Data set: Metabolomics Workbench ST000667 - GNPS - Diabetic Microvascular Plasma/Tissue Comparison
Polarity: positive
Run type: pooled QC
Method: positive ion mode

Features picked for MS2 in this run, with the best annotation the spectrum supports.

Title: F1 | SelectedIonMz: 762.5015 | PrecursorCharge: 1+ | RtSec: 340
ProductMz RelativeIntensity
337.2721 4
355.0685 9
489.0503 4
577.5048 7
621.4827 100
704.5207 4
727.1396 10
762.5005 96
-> phosphatidylethanolamine; PE 38:7; C43H72NO8P; [M+H]+.
Peak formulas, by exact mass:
  762.5005 precursor
  337.2721 C21H37O3+

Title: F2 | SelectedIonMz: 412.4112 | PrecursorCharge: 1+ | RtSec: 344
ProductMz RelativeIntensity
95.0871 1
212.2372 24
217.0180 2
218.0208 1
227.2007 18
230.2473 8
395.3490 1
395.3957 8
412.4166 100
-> Likely formula C26H53NO2 ([M+H]+, ion C26H54NO2+). Likely class: Fatty Acyls. Confidence 0.97.
Ranked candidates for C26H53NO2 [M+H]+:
  CCCCCCCCCCCCNCCOC(=O)CCCCCCCCCCC (in silico) 0.14
  not listed 0.86
Peak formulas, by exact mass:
  412.4166 precursor
  230.2473 C14H32NO+
  227.2007 C14H27O2+
  212.2372 C14H30N+

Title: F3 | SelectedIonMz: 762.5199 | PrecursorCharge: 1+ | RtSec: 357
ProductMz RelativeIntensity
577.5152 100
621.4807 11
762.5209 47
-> The ion is C40H77NO10P+. Likely class: Glycerophospholipids. Confidence 1.00.
Peak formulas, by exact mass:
  762.5209 precursor
  577.5152 C37H69O4+

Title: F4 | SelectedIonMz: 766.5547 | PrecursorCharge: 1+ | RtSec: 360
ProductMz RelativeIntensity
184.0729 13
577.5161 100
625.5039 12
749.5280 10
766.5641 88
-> Lipid: PG 34:1 (C40H77O10P, [M+NH4]+). Only the total of carbons and double bonds is known.
Peak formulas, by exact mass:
  766.5641 precursor
  749.5280 C40H78O10P+ loss of NH3
  625.5039 C37H69O7+
  577.5161 C37H69O4+

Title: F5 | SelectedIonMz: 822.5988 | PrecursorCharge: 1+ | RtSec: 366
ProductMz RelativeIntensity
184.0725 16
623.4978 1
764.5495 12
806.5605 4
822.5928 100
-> Precursor ion composition C47H85NO8P+; no structure assigned.
Peak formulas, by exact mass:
  822.5928 precursor
  184.0725 C5H15NO4P+
